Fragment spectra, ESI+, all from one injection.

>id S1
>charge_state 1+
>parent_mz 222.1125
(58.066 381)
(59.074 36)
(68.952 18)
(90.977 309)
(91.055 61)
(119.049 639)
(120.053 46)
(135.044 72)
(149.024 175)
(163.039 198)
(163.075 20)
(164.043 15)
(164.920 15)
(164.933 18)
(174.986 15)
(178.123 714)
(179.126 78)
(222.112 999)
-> Composition C12H16NO3+; not identified further. It comes off at 5.9 min.
Annotated peaks: m/z 58.066 C3H8N+ loss of C9H8O3; m/z 91.055 C7H7+ loss of C5H9NO3; m/z 119.049 C8H7O+ loss of C4H9NO2; m/z 135.044 C8H7O2+ loss of C4H9NO; m/z 149.024 C8H5O3+ loss of C4H11N; m/z 163.039 C9H7O3+ loss of C3H9N; m/z 178.123 C11H16NO+ loss of CO2; m/z 222.112 C12H16NO3+ precursor
Possible structures for C12H16NO3 [M]+ (probability): 0.09 C[N+](C)(C)CC(=O)c1ccc(C(=O)O)cc1 (in silico); 0.07 C[N+](C)(C)C(C(=O)O)C(=O)c1ccccc1 (in silico); 0.84 not listed

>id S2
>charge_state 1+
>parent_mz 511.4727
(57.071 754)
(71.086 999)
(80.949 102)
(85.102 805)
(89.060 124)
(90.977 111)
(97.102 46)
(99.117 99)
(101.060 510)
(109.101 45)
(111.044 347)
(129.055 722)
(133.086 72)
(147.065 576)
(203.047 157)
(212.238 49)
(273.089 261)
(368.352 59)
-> Composition C32H63O4+; not identified further. Class: Fatty Acyls. It comes off at 6.5 min.
Annotated peaks: m/z 57.071 C4H9+; m/z 71.086 C5H11+; m/z 85.102 C6H13+; m/z 97.102 C7H13+; m/z 99.117 C7H15+; m/z 101.060 C5H9O2+; m/z 109.101 C8H13+; m/z 111.044 C6H7O2+; m/z 129.055 C6H9O3+; m/z 147.065 C6H11O4+

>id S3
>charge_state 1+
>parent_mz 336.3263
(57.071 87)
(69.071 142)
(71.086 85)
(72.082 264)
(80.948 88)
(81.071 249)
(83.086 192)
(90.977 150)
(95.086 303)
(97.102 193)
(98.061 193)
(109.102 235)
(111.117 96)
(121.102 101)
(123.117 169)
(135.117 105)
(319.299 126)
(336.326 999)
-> C22H42NO+; most likely C22H41NO as [M+H]+. No structure assigned. It comes off at 6.5 min.
Annotated peaks: m/z 57.071 C4H9+; m/z 69.071 C5H9+; m/z 71.086 C5H11+; m/z 72.082 C4H10N+; m/z 81.071 C6H9+; m/z 83.086 C6H11+; m/z 95.086 C7H11+; m/z 97.102 C7H13+; m/z 98.061 C5H8NO+; m/z 109.102 C8H13+; m/z 111.117 C8H15+; m/z 121.102 C9H13+; m/z 135.117 C10H15+; m/z 336.326 C22H42NO+ precursor

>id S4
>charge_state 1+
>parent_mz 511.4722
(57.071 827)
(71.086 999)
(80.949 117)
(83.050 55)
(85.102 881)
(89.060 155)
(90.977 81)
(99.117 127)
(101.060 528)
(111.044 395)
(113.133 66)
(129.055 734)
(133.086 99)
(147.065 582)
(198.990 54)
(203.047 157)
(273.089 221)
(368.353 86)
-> Composition C32H63O4+; not identified further. It comes off at 6.3 min.
Annotated peaks: m/z 57.071 C4H9+; m/z 71.086 C5H11+; m/z 83.050 C5H7O+; m/z 85.102 C6H13+; m/z 99.117 C7H15+; m/z 101.060 C5H9O2+; m/z 111.044 C6H7O2+; m/z 113.133 C8H17+; m/z 129.055 C6H9O3+; m/z 147.065 C6H11O4+

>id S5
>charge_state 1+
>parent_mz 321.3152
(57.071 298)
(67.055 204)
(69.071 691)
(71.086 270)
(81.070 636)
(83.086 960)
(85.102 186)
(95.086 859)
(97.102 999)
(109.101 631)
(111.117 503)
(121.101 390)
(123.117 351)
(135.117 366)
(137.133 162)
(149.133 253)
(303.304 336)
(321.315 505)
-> Level 4: C22H41O+. It comes off at 5.9 min.
Annotated peaks: m/z 57.071 C4H9+; m/z 67.055 C5H7+; m/z 69.071 C5H9+; m/z 71.086 C5H11+; m/z 81.070 C6H9+; m/z 83.086 C6H11+; m/z 85.102 C6H13+; m/z 95.086 C7H11+; m/z 97.102 C7H13+; m/z 109.101 C8H13+; m/z 111.117 C8H15+; m/z 121.101 C9H13+; m/z 135.117 C10H15+ loss of C12H26O; m/z 137.133 C10H17+ loss of C12H24O; m/z 149.133 C11H17+ loss of C11H24O; m/z 321.315 C22H41O+ precursor

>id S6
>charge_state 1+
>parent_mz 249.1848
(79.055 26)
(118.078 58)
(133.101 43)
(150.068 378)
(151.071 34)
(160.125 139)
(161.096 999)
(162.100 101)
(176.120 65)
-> Composition C16H25O2+; not identified further. It comes off at 6.0 min.
Annotated peaks: m/z 133.101 C10H13+ loss of C6H12O2; m/z 150.068 C9H10O2+•; m/z 160.125 C12H16+•; m/z 161.096 C11H13O+ loss of C5H12O

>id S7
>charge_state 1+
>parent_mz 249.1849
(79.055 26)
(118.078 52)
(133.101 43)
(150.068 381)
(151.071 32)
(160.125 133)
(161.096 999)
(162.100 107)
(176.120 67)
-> Composition C16H25O2+; not identified further. It comes off at 6.2 min.
Annotated peaks: m/z 133.101 C10H13+ loss of C6H12O2; m/z 150.068 C9H10O2+•; m/z 160.125 C12H16+•; m/z 161.096 C11H13O+ loss of C5H12O

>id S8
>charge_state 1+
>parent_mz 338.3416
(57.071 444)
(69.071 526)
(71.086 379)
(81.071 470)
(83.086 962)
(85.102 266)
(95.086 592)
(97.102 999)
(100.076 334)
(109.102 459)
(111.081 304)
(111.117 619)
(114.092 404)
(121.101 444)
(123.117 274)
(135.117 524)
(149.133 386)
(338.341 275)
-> FA 22:1 amide, C22H43NO, [M+H]+ (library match). (fatty acid amide). It comes off at 6.4 min.
Annotated peaks: m/z 57.071 C4H9+; m/z 69.071 C5H9+; m/z 71.086 C5H11+; m/z 81.071 C6H9+; m/z 83.086 C6H11+; m/z 85.102 C6H13+; m/z 95.086 C7H11+; m/z 97.102 C7H13+; m/z 100.076 C5H10NO+; m/z 109.102 C8H13+; m/z 111.081 C7H11O+; m/z 111.117 C8H15+; m/z 114.092 C6H12NO+; m/z 121.101 C9H13+; m/z 135.117 C10H15+; m/z 149.133 C11H17+ loss of C11H27NO; m/z 338.341 C22H44NO+ precursor

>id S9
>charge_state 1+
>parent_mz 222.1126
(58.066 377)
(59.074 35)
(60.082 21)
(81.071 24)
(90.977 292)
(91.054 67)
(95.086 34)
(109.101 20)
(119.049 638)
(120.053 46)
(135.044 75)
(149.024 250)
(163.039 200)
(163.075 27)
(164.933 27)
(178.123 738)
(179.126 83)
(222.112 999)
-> Composition C12H16NO3+; not identified further. It comes off at 6.4 min.
Annotated peaks: m/z 58.066 C3H8N+ loss of C9H8O3; m/z 91.054 C7H7+ loss of C5H9NO3; m/z 95.086 C7H11+ loss of C5H5NO3; m/z 119.049 C8H7O+ loss of C4H9NO2; m/z 135.044 C8H7O2+ loss of C4H9NO; m/z 149.024 C8H5O3+ loss of C4H11N; m/z 163.039 C9H7O3+ loss of C3H9N; m/z 178.123 C11H16NO+ loss of CO2; m/z 222.112 C12H16NO3+ precursor
Possible structures for C12H16NO3 [M]+ (probability): 0.09 C[N+](C)(C)CC(=O)c1ccc(C(=O)O)cc1 (in silico); 0.07 C[N+](C)(C)C(C(=O)O)C(=O)c1ccccc1 (in silico); 0.84 not listed

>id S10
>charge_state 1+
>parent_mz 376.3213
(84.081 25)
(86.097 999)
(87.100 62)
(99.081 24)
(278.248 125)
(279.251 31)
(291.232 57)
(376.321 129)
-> C24H42NO2+; most likely C24H41NO2 as [M+H]+. No structure assigned. It comes off at 5.7 min.
Annotated peaks: m/z 86.097 C5H12N+; m/z 278.248 C18H32NO+ loss of C6H10O; m/z 291.232 C19H31O2+ loss of C5H11N; m/z 376.321 C24H42NO2+ precursor

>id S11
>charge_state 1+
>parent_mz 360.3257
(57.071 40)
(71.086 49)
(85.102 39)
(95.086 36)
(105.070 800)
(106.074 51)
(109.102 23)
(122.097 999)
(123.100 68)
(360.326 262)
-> Composition C24H42NO+; not identified further. Class: Fatty Acyls. It comes off at 6.2 min.
Annotated peaks: m/z 57.071 C4H9+; m/z 71.086 C5H11+; m/z 105.070 C8H9+; m/z 122.097 C8H12N+; m/z 360.326 C24H42NO+ precursor

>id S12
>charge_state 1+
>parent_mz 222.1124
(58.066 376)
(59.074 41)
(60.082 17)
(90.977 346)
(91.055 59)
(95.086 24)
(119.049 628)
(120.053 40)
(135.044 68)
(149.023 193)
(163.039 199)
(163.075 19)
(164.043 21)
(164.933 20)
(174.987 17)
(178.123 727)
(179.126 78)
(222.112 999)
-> Composition C12H16NO3+; not identified further. It comes off at 6.0 min.
Annotated peaks: m/z 58.066 C3H8N+ loss of C9H8O3; m/z 91.055 C7H7+ loss of C5H9NO3; m/z 119.049 C8H7O+ loss of C4H9NO2; m/z 135.044 C8H7O2+ loss of C4H9NO; m/z 149.023 C8H5O3+ loss of C4H11N; m/z 163.039 C9H7O3+ loss of C3H9N; m/z 178.123 C11H16NO+ loss of CO2; m/z 222.112 C12H16NO3+ precursor
Possible structures for C12H16NO3 [M]+ (probability): 0.09 C[N+](C)(C)CC(=O)c1ccc(C(=O)O)cc1 (in silico); 0.07 C[N+](C)(C)C(C(=O)O)C(=O)c1ccccc1 (in silico); 0.84 not listed

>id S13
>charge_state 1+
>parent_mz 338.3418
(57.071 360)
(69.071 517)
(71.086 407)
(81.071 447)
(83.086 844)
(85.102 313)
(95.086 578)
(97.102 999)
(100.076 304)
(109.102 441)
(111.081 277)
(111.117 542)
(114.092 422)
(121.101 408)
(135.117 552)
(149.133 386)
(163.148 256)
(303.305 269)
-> C22H43NO, seen as [M+H]+: FA 22:1 amide. Compound class: fatty acid amide. It comes off at 5.8 min.
Annotated peaks: m/z 57.071 C4H9+; m/z 69.071 C5H9+; m/z 71.086 C5H11+; m/z 81.071 C6H9+; m/z 83.086 C6H11+; m/z 85.102 C6H13+; m/z 95.086 C7H11+; m/z 97.102 C7H13+; m/z 100.076 C5H10NO+; m/z 109.102 C8H13+; m/z 111.081 C7H11O+; m/z 111.117 C8H15+; m/z 114.092 C6H12NO+; m/z 121.101 C9H13+; m/z 135.117 C10H15+; m/z 149.133 C11H17+ loss of C11H27NO; m/z 163.148 C12H19+ loss of C10H25NO; m/z 303.305 C22H39+ loss of H2O + NH3

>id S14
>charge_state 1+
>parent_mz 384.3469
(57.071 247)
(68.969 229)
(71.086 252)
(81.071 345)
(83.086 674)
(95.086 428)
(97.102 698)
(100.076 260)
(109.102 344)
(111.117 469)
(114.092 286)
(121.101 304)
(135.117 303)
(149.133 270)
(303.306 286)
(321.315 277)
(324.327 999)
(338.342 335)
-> Composition C23H46NO3+; not identified further. It comes off at 6.1 min.
Annotated peaks: m/z 57.071 C4H9+; m/z 71.086 C5H11+; m/z 81.071 C6H9+; m/z 83.086 C6H11+; m/z 95.086 C7H11+; m/z 97.102 C7H13+; m/z 100.076 C5H10NO+; m/z 109.102 C8H13+; m/z 111.117 C8H15+; m/z 114.092 C6H12NO+; m/z 121.101 C9H13+; m/z 135.117 C10H15+; m/z 149.133 C11H17+; m/z 303.306 C22H39+ loss of CH7NO3; m/z 324.327 C21H42NO+ loss of C2H4O2; m/z 338.342 C22H44NO+ loss of CH2O2

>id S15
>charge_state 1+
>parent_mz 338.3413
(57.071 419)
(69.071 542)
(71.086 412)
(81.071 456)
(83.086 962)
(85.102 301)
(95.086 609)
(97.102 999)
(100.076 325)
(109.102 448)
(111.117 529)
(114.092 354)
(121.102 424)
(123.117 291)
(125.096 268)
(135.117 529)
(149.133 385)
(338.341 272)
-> Composition C22H44NO+; not identified further. Class: Fatty Acyls. It comes off at 6.0 min.
Annotated peaks: m/z 57.071 C4H9+; m/z 69.071 C5H9+; m/z 71.086 C5H11+; m/z 81.071 C6H9+; m/z 83.086 C6H11+; m/z 85.102 C6H13+; m/z 95.086 C7H11+; m/z 97.102 C7H13+; m/z 100.076 C5H10NO+; m/z 109.102 C8H13+; m/z 111.117 C8H15+; m/z 114.092 C6H12NO+; m/z 121.102 C9H13+; m/z 125.096 C8H13O+; m/z 135.117 C10H15+; m/z 149.133 C11H17+ loss of C11H27NO; m/z 338.341 C22H44NO+ precursor

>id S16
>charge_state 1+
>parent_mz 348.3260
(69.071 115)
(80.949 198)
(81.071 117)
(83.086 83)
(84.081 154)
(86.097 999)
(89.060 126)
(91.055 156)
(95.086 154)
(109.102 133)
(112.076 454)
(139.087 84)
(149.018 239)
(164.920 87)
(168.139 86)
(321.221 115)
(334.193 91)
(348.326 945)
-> Composition C23H42NO+; not identified further. It comes off at 6.3 min.
Annotated peaks: m/z 69.071 C5H9+; m/z 81.071 C6H9+; m/z 83.086 C6H11+; m/z 84.081 C5H10N+; m/z 86.097 C5H12N+; m/z 91.055 C7H7+; m/z 95.086 C7H11+; m/z 109.102 C8H13+; m/z 112.076 C6H10NO+; m/z 168.139 C10H18NO+ loss of C13H24; m/z 348.326 C23H42NO+ precursor

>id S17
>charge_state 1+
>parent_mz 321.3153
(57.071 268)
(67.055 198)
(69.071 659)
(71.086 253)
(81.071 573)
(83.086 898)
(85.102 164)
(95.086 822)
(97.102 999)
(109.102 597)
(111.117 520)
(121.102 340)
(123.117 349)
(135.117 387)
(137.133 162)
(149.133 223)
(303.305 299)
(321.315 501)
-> Composition C22H41O+; not identified further. Class: Fatty Acyls. It comes off at 6.4 min.
Annotated peaks: m/z 57.071 C4H9+; m/z 67.055 C5H7+; m/z 69.071 C5H9+; m/z 71.086 C5H11+; m/z 81.071 C6H9+; m/z 83.086 C6H11+; m/z 85.102 C6H13+; m/z 95.086 C7H11+; m/z 97.102 C7H13+; m/z 109.102 C8H13+; m/z 111.117 C8H15+; m/z 121.102 C9H13+; m/z 135.117 C10H15+ loss of C12H26O; m/z 137.133 C10H17+ loss of C12H24O; m/z 149.133 C11H17+ loss of C11H24O; m/z 303.305 C22H39+ loss of H2O; m/z 321.315 C22H41O+ precursor

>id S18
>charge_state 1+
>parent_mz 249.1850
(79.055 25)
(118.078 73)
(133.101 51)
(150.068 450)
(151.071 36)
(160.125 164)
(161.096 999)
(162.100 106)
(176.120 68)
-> Composition C16H25O2+; not identified further. It comes off at 5.8 min.
Annotated peaks: m/z 133.101 C10H13+ loss of C6H12O2; m/z 150.068 C9H10O2+•; m/z 160.125 C12H16+•; m/z 161.096 C11H13O+ loss of C5H12O

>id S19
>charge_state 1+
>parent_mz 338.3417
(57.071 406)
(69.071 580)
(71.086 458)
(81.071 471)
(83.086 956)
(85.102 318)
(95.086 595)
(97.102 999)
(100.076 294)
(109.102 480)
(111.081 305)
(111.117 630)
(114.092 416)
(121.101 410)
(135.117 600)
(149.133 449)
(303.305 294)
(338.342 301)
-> C22H43NO, seen as [M+H]+: FA 22:1 amide. Belongs to fatty acid amide. It comes off at 6.2 min.
Annotated peaks: m/z 57.071 C4H9+; m/z 69.071 C5H9+; m/z 71.086 C5H11+; m/z 81.071 C6H9+; m/z 83.086 C6H11+; m/z 85.102 C6H13+; m/z 95.086 C7H11+; m/z 97.102 C7H13+; m/z 100.076 C5H10NO+; m/z 109.102 C8H13+; m/z 111.081 C7H11O+; m/z 111.117 C8H15+; m/z 114.092 C6H12NO+; m/z 121.101 C9H13+; m/z 135.117 C10H15+; m/z 149.133 C11H17+ loss of C11H27NO; m/z 303.305 C22H39+ loss of H2O + NH3; m/z 338.342 C22H44NO+ precursor

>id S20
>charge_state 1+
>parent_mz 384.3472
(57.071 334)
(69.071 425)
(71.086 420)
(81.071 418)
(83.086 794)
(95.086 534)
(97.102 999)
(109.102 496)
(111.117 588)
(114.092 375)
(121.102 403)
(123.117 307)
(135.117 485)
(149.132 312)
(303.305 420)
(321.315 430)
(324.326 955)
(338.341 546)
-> C23H46NO3+; most likely C23H45NO3 as [M+H]+. No structure assigned. It comes off at 6.2 min.
Annotated peaks: m/z 57.071 C4H9+; m/z 69.071 C5H9+; m/z 71.086 C5H11+; m/z 81.071 C6H9+; m/z 83.086 C6H11+; m/z 95.086 C7H11+; m/z 97.102 C7H13+; m/z 109.102 C8H13+; m/z 111.117 C8H15+; m/z 114.092 C6H12NO+; m/z 121.102 C9H13+; m/z 135.117 C10H15+; m/z 149.132 C11H17+; m/z 303.305 C22H39+ loss of CH7NO3; m/z 321.315 C22H41O+ loss of CH5NO2; m/z 324.326 C21H42NO+ loss of C2H4O2

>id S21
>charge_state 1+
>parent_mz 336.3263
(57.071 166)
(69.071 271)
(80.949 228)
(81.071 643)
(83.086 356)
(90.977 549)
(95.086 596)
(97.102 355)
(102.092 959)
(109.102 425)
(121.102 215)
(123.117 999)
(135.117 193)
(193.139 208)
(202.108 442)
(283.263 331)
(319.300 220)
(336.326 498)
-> Composition C22H42NO+; not identified further. It comes off at 6.3 min.
Annotated peaks: m/z 57.071 C4H9+; m/z 69.071 C5H9+; m/z 81.071 C6H9+; m/z 83.086 C6H11+; m/z 95.086 C7H11+; m/z 97.102 C7H13+; m/z 102.092 C5H12NO+; m/z 109.102 C8H13+; m/z 121.102 C9H13+; m/z 135.117 C10H15+; m/z 319.300 C22H39O+ loss of NH3; m/z 336.326 C22H42NO+ precursor

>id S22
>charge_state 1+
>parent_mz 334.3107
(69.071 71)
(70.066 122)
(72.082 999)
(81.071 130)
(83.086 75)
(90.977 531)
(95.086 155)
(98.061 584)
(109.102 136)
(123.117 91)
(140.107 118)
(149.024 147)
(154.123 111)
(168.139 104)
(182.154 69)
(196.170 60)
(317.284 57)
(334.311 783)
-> Composition C22H40NO+; not identified further. Class: Pyrrolidines. It comes off at 5.8 min.
Annotated peaks: m/z 69.071 C5H9+; m/z 70.066 C4H8N+; m/z 72.082 C4H10N+; m/z 81.071 C6H9+; m/z 83.086 C6H11+; m/z 95.086 C7H11+; m/z 98.061 C5H8NO+; m/z 109.102 C8H13+; m/z 140.107 C8H14NO+ loss of C14H26; m/z 154.123 C9H16NO+ loss of C13H24; m/z 168.139 C10H18NO+ loss of C12H22; m/z 182.154 C11H20NO+ loss of C11H20; m/z 196.170 C12H22NO+ loss of C10H18; m/z 317.284 C22H37O+ loss of NH3; m/z 334.311 C22H40NO+ precursor

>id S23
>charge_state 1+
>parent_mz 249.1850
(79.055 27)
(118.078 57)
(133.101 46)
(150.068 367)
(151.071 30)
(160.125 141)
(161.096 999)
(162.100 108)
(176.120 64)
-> Composition C16H25O2+; not identified further. It comes off at 6.4 min.
Annotated peaks: m/z 133.101 C10H13+ loss of C6H12O2; m/z 150.068 C9H10O2+•; m/z 160.125 C12H16+•; m/z 161.096 C11H13O+ loss of C5H12O

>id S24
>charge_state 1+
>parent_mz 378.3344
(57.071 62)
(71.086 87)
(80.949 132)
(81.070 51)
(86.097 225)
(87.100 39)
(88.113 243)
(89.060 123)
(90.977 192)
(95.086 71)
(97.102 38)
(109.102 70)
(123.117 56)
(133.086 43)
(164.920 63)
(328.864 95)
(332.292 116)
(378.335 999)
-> Composition C22H45NNaO2+; not identified further. Another ion of the same compound would help confirm this. It comes off at 5.9 min.
Annotated peaks: m/z 57.071 C4H9+; m/z 71.086 C5H11+; m/z 81.070 C6H9+; m/z 86.097 C5H12N+; m/z 88.113 C5H14N+; m/z 95.086 C7H11+; m/z 97.102 C7H13+; m/z 109.102 C8H13+; m/z 378.335 C22H45NNaO2+ precursor

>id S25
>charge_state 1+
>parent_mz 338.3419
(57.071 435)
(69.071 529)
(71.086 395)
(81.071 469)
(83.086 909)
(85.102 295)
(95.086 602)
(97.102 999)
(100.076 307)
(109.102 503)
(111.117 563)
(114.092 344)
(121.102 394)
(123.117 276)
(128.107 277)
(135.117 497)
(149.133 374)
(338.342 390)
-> Composition C22H44NO+; not identified further. Class: Fatty Acyls. It comes off at 6.6 min.
Annotated peaks: m/z 57.071 C4H9+; m/z 69.071 C5H9+; m/z 71.086 C5H11+; m/z 81.071 C6H9+; m/z 83.086 C6H11+; m/z 85.102 C6H13+; m/z 95.086 C7H11+; m/z 97.102 C7H13+; m/z 100.076 C5H10NO+; m/z 109.102 C8H13+; m/z 111.117 C8H15+; m/z 114.092 C6H12NO+; m/z 121.102 C9H13+; m/z 128.107 C7H14NO+; m/z 135.117 C10H15+; m/z 149.133 C11H17+ loss of C11H27NO; m/z 338.342 C22H44NO+ precursor

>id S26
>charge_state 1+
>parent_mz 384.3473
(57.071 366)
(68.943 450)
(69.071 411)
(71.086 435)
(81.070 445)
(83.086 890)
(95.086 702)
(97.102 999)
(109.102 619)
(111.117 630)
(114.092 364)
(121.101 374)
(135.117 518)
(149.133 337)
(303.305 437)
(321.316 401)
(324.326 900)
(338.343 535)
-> C23H46NO3+; most likely C23H45NO3 as [M+H]+. No structure assigned. It comes off at 6.4 min.
Annotated peaks: m/z 57.071 C4H9+; m/z 69.071 C5H9+; m/z 71.086 C5H11+; m/z 81.070 C6H9+; m/z 83.086 C6H11+; m/z 95.086 C7H11+; m/z 97.102 C7H13+; m/z 109.102 C8H13+; m/z 111.117 C8H15+; m/z 114.092 C6H12NO+; m/z 121.101 C9H13+; m/z 135.117 C10H15+; m/z 149.133 C11H17+; m/z 303.305 C22H39+ loss of CH7NO3; m/z 321.316 C22H41O+ loss of CH5NO2; m/z 324.326 C21H42NO+ loss of C2H4O2; m/z 338.343 C22H44NO+ loss of CH2O2

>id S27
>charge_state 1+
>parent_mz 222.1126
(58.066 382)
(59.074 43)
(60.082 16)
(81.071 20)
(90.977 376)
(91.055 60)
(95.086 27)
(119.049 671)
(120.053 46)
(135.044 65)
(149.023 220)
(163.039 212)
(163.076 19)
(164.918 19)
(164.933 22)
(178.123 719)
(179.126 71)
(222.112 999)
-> Composition C12H16NO3+; not identified further. It comes off at 6.2 min.
Annotated peaks: m/z 58.066 C3H8N+ loss of C9H8O3; m/z 91.055 C7H7+ loss of C5H9NO3; m/z 119.049 C8H7O+ loss of C4H9NO2; m/z 135.044 C8H7O2+ loss of C4H9NO; m/z 149.023 C8H5O3+ loss of C4H11N; m/z 163.039 C9H7O3+ loss of C3H9N; m/z 178.123 C11H16NO+ loss of CO2; m/z 222.112 C12H16NO3+ precursor
Possible structures for C12H16NO3 [M]+ (probability): 0.09 C[N+](C)(C)CC(=O)c1ccc(C(=O)O)cc1 (in silico); 0.07 C[N+](C)(C)C(C(=O)O)C(=O)c1ccccc1 (in silico); 0.84 not listed

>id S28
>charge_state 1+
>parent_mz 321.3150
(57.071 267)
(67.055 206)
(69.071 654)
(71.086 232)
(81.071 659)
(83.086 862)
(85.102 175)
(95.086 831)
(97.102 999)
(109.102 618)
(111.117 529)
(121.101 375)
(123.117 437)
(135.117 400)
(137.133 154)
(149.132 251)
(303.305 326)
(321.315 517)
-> Composition C22H41O+; not identified further. It comes off at 6.2 min.
Annotated peaks: m/z 57.071 C4H9+; m/z 67.055 C5H7+; m/z 69.071 C5H9+; m/z 71.086 C5H11+; m/z 81.071 C6H9+; m/z 83.086 C6H11+; m/z 85.102 C6H13+; m/z 95.086 C7H11+; m/z 97.102 C7H13+; m/z 109.102 C8H13+; m/z 111.117 C8H15+; m/z 121.101 C9H13+; m/z 135.117 C10H15+ loss of C12H26O; m/z 137.133 C10H17+ loss of C12H24O; m/z 149.132 C11H17+ loss of C11H24O; m/z 303.305 C22H39+ loss of H2O; m/z 321.315 C22H41O+ precursor

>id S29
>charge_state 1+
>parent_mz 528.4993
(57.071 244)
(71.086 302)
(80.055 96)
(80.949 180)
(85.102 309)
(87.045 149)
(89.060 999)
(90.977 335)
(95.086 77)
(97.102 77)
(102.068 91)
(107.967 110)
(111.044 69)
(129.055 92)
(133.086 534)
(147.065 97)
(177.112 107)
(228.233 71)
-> Composition C32H66NO4+; not identified further. Another ion of the same compound would help confirm this. It comes off at 6.5 min.
Annotated peaks: m/z 57.071 C4H9+; m/z 71.086 C5H11+; m/z 85.102 C6H13+; m/z 87.045 C4H7O2+; m/z 95.086 C7H11+; m/z 97.102 C7H13+; m/z 111.044 C6H7O2+; m/z 129.055 C6H9O3+; m/z 147.065 C6H11O4+; m/z 228.233 C14H30NO+

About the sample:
Sample origin: Mus musculus
Instrument: Q Exactive Plus
Treatment: imidacloprid
Strain: Neuro-2a
Material: cells
Study: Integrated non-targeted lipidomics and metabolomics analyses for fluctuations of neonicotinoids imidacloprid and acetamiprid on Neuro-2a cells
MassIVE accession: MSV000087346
